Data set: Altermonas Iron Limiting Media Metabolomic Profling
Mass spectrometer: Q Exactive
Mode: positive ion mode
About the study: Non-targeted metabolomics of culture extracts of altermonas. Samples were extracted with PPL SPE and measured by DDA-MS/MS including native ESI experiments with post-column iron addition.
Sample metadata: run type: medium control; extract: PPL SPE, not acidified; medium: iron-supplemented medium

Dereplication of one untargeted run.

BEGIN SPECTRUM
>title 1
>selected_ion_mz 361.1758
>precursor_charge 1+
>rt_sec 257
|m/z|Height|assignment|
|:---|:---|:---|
|361.1745|17|C19H25N2O5+ precursor|
|344.1856|24||
|315.1716|11|C18H23N2O3+|
|298.1803|9||
|262.1436|4|C15H20NO3+|
|248.0940|6||
|230.1175|24|C14H16NO2+|
|230.0823|6|C13H12NO3+|
|216.1371|5||
|216.1021|18|C13H14NO2+|
|202.0863|100|C12H12NO2+|
|196.0970|8|C10H14NO3+|
|182.0811|3||
|180.1017|4||
|168.1020|17|C9H14NO2+|
|166.0863|10|C9H12NO2+|
|165.0547|5|C9H9O3+|
|159.1170|4|C12H15+|
|154.1227|12|C9H16NO+|
|152.1070|42|C9H14NO+|
|136.0758|9|C8H10NO+|
|132.1021|4|C6H14NO2+|
|121.0650|5|C8H9O+|
|120.0810|17|C8H10N+|
|117.0702|4|C9H9+|
|105.0703|4|C8H9+|
|103.0546|3||
|100.0398|6|C4H6NO2+|
|99.0445|4|C5H7O2+|
|96.0449|5|C5H6NO+|
|91.0547|4||
|86.0970|36|C5H12N+|
|84.0451|3||
END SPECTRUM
Tentative composition C19H25N2O5+. Estimated probability 0.65.

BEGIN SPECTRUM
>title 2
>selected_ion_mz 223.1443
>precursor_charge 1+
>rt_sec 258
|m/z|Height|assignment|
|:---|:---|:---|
|223.1440|100|C12H19N2O2+ precursor|
|205.1335|33|C12H17N2O+|
|177.1384|64|C11H17N2+|
|177.1024|68|C10H13N2O+|
|159.0916|27|C10H11N2+|
|151.1230|16|C9H15N2+|
|137.1073|3||
|124.0394|5|C6H6NO2+|
|96.0448|3|C5H6NO+|
END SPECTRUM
Ion formula C12H19N2O2+; adduct and structure open. Estimated probability 1.00.

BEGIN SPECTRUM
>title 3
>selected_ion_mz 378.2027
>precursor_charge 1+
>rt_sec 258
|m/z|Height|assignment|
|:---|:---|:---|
|361.1757|8|C19H25N2O5+|
|279.1703|5|C15H23N2O3+|
|262.1439|3||
|247.1076|7|C13H15N2O3+|
|213.1234|12|C10H17N2O3+|
|202.0862|5|C12H12NO2+|
|185.1284|10|C9H17N2O2+|
|168.1020|3||
|166.0863|7|C9H12NO2+|
|120.0810|100|C8H10N+|
|100.0397|9|C4H6NO2+|
|86.0970|96|C5H12N+|
END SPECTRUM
Likely formula C19H27N3O5 ([M+H]+, ion C19H28N3O5+). Estimated probability 0.98.

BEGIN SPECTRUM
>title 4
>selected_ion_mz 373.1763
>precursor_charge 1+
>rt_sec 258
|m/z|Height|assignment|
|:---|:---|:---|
|373.1757|78|C20H25N2O5+ precursor|
|355.1658|9|C20H23N2O4+|
|345.1796|4||
|327.1705|74|C19H23N2O3+|
|309.1851|3||
|299.1757|6|C18H23N2O2+|
|286.1437|16|C17H20NO3+|
|283.1807|7|C18H23N2O+|
|281.1653|5|C18H21N2O+|
|260.1118|3||
|256.0959|10|C15H14NO3+|
|240.1383|85|C16H18NO+|
|236.1155|10||
|228.1020|100|C14H14NO2+|
|212.1071|12|C14H14NO+|
|210.0914|14|C14H12NO+|
|197.1281|4||
|184.1123|8|C13H14N+|
|182.0965|17|C13H12N+|
|180.1018|7|C10H14NO2+|
|150.0913|3||
|141.0700|4||
|91.0547|4||
|86.0970|12|C5H12N+|
END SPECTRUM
Likely formula C20H24N2O5 ([M+H]+, ion C20H25N2O5+). Likely class: Carboxylic acids and derivatives. Estimated probability 0.86.

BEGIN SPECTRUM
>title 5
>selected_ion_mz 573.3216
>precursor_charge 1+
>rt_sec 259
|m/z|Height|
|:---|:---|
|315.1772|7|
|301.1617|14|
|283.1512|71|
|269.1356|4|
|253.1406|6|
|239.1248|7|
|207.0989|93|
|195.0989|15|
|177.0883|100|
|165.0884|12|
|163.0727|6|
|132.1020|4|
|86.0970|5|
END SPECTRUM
Unknown.

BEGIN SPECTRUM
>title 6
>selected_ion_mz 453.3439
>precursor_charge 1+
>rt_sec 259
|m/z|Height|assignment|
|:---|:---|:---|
|227.1754|100|C12H23N2O2+|
|199.1805|7|C11H23N2O+|
|182.1540|17|C11H20NO+|
|154.1590|5|C10H20N+|
|86.0970|29|C5H12N+|
END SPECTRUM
Ion formula C24H45N4O4+; adduct and structure open. Likely class: Carboxylic acids and derivatives. Estimated probability 0.99.

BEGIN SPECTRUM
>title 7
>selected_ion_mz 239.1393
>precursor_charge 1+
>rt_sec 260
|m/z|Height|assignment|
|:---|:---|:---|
|239.1389|100|C12H19N2O3+ precursor|
|221.1284|21|C12H17N2O2+|
|198.1319|14||
|197.1283|6|C10H17N2O2+|
|195.1492|69|C11H19N2O+|
|193.1336|24|C11H17N2O+|
|179.1180|3||
|167.1178|5|C9H15N2O+|
|139.0866|7|C7H11N2O+|
|125.0710|74|C6H9N2O+|
|83.0609|3|C4H7N2+|
END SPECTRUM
Tentative composition C12H19N2O3+. Estimated probability 0.68.

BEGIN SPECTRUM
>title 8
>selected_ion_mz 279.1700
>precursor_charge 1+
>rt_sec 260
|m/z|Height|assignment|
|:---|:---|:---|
|279.1701|21|C15H23N2O3+ precursor|
|166.0863|8|C9H12NO2+|
|120.0810|100|C8H10N+|
|86.0970|53|C5H12N+|
END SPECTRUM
Ion formula C15H23N2O3+; adduct and structure open. Estimated probability 1.00.

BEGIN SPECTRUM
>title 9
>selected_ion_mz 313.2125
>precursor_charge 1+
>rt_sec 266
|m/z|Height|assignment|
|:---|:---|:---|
|313.2127|6|C16H29N2O4+ precursor|
|267.1704|11|C14H23N2O3+|
|196.1333|100|C11H18NO2+|
|170.1175|8|C9H16NO2+|
|168.1383|24|C10H18NO+|
|168.1021|3||
|154.0863|4|C8H12NO2+|
|120.0810|6|C8H10N+|
END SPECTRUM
Likely formula C16H28N2O4 ([M+H]+, ion C16H29N2O4+). Estimated probability 0.94.

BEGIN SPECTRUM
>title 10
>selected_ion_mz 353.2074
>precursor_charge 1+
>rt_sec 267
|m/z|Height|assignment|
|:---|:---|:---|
|353.2070|70|C18H29N2O5+ precursor|
|335.1965|7|C18H27N2O4+|
|335.1572|4||
|325.2119|4||
|307.2014|100|C17H27N2O3+|
|279.2065|7|C16H27N2O2+|
|266.1750|26|C15H24NO3+|
|263.2116|12|C16H27N2O+|
|261.1962|4||
|240.1228|4|C12H18NO4+|
|239.1387|4|C12H19N2O3+|
|222.1124|11|C12H16NO3+|
|220.1696|48|C14H22NO+|
|210.1114|3||
|194.1175|55|C11H16NO2+|
|178.1226|11|C11H16NO+|
|176.1070|11|C11H14NO+|
|164.1069|8|C10H14NO+|
|152.1070|3||
|150.1277|4|C10H16N+|
|148.1120|6|C10H14N+|
|86.0970|3||
END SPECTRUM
Likely formula C18H28N2O5 ([M+H]+, ion C18H29N2O5+). Likely class: Carboxylic acids and derivatives. Estimated probability 0.93.

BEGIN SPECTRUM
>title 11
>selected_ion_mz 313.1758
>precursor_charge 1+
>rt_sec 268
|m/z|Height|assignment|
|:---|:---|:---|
|313.1765|8|C15H25N2O5+ precursor|
|295.2011|48||
|295.1662|7|C15H23N2O4+|
|285.2173|5||
|267.1704|100|C14H23N2O3+|
|249.1603|6|C14H21N2O2+|
|224.1644|7|C13H22NO2+|
|222.1490|7|C13H20NO2+|
|200.1646|19|C11H22NO2+|
|199.1078|14|C9H15N2O3+|
|196.1334|91|C11H18NO2+|
|196.0971|14|C10H14NO3+|
|182.1178|9|C10H16NO2+|
|182.0814|5|C9H12NO3+|
|182.0602|6|C12H8NO+|
|178.0864|10|C10H12NO2+|
|170.1176|90|C9H16NO2+|
|168.1384|28|C10H18NO+|
|168.1019|48|C9H14NO2+|
|166.1227|12|C10H16NO+|
|154.1589|6|C10H20N+|
|154.1226|16|C9H16NO+|
|154.0863|22|C8H12NO2+|
|152.1071|10|C9H14NO+|
|150.0916|6|C9H12NO+|
|140.1069|6|C8H14NO+|
|136.1122|14|C9H14N+|
|132.1020|6|C6H14NO2+|
|128.1072|8|C7H14NO+|
|120.0810|26|C8H10N+|
|118.0865|9|C5H12NO2+|
|116.0709|7|C5H10NO2+|
|114.0554|7|C5H8NO2+|
|98.0605|5|C5H8NO+|
|86.0970|18|C5H12N+|
|84.0450|12|C4H6NO+|
END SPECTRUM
Tentative composition C15H25N2O5+. Estimated probability 0.59.

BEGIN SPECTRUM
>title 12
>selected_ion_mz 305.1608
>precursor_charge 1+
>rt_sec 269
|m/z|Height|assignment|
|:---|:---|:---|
|305.1607|98|C15H21N4O3+ precursor|
|261.1710|12|C14H21N4O+|
|259.1554|100|C14H19N4O+|
|241.1449|10|C14H17N4+|
|192.0767|59|C9H10N3O2+|
|191.0928|21|C9H11N4O+|
|173.0822|3||
|164.0819|49|C8H10N3O+|
|158.1175|11|C8H16NO2+|
|146.0604|5|C9H8NO+|
|140.0707|3||
|120.0810|3||
|112.0760|6|C6H10NO+|
END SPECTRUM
Tentative composition C15H21N4O3+. Estimated probability 0.51.

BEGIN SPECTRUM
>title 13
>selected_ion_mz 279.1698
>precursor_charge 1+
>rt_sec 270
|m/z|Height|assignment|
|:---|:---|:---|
|279.1693|23|C15H23N2O3+ precursor|
|233.1648|4|C14H21N2O+|
|166.0862|9|C9H12NO2+|
|120.0810|100|C8H10N+|
|86.0970|62|C5H12N+|
END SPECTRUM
Ion formula C15H23N2O3+; adduct and structure open. Likely class: Carboxylic acids and derivatives. Estimated probability 1.00.

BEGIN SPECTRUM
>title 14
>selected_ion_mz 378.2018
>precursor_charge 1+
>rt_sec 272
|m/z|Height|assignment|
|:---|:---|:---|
|378.2000|10|C19H28N3O5+ precursor|
|361.1761|7|C19H25N2O5+|
|333.1811|19|C18H25N2O4+|
|279.1702|5|C15H23N2O3+|
|265.1161|4||
|251.1366|6||
|247.1074|6|C13H15N2O3+|
|220.0968|9|C12H14NO3+|
|213.1232|6|C10H17N2O3+|
|202.0863|6|C12H12NO2+|
|185.1285|5|C9H17N2O2+|
|177.0884|3||
|174.0916|4||
|166.0864|5|C9H12NO2+|
|163.0728|4||
|150.0914|12|C9H12NO+|
|120.0810|100|C8H10N+|
|100.0397|5|C4H6NO2+|
|86.0970|52|C5H12N+|
END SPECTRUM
Likely formula C19H27N3O5 ([M+H]+, ion C19H28N3O5+). Estimated probability 0.95.

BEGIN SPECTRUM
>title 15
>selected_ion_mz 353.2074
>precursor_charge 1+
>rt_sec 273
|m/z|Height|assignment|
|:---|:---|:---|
|353.2070|75|C18H29N2O5+ precursor|
|335.1961|7|C18H27N2O4+|
|325.2122|4|C17H29N2O4+|
|307.2015|100|C17H27N2O3+|
|279.2066|10|C16H27N2O2+|
|266.1750|32|C15H24NO3+|
|263.2117|12|C16H27N2O+|
|261.1963|4|C16H25N2O+|
|240.1231|4||
|222.1125|9|C12H16NO3+|
|220.1697|47|C14H22NO+|
|210.1119|6|C11H16NO3+|
|194.1176|49|C11H16NO2+|
|178.1227|11|C11H16NO+|
|176.1070|10|C11H14NO+|
|164.1070|10|C10H14NO+|
|150.1278|5|C10H16N+|
|148.1120|6|C10H14N+|
END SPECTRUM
Ion formula C18H29N2O5+; adduct and structure open. Likely class: Carboxylic acids and derivatives. Estimated probability 0.93.

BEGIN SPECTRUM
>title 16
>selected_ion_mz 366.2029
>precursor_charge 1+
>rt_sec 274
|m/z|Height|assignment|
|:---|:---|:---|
|366.2019|9|C18H28N3O5+ precursor|
|320.1967|9|C17H26N3O3+|
|249.1234|5|C13H17N2O3+|
|235.1076|22|C12H15N2O3+|
|221.1284|26|C12H17N2O2+|
|207.1128|100|C11H15N2O2+|
|193.1336|26|C11H17N2O+|
|179.1179|42|C10H15N2O+|
|137.0710|9|C7H9N2O+|
END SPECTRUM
Tentative composition C18H28N3O5+. Estimated probability 0.51.

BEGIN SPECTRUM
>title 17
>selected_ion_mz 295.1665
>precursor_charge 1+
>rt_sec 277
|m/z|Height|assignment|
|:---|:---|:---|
|295.1683|34|C15H23N2O4+ precursor|
|267.1489|11||
|222.1277|11||
|182.0789|18||
|130.0652|5|C9H8N+|
|120.0810|100|C8H10N+|
END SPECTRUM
Tentative composition C15H23N2O4+. This ion alone may not settle the call. Estimated probability 0.57.

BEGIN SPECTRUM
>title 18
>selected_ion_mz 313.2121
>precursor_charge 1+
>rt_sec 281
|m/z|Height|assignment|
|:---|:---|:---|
|313.2113|7|C16H29N2O4+ precursor|
|295.2006|6|C16H27N2O3+|
|267.1706|5|C14H23N2O3+|
|200.1645|100|C11H22NO2+|
|182.1176|50|C10H16NO2+|
|182.0823|5||
|168.1019|7|C9H14NO2+|
|154.1588|20|C10H20N+|
|154.1226|72|C9H16NO+|
|154.0866|11|C8H12NO2+|
|120.0809|3||
|116.0708|8|C5H10NO2+|
|86.0969|13|C5H12N+|
END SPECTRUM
Likely formula C16H28N2O4 ([M+H]+, ion C16H29N2O4+). Estimated probability 0.98.
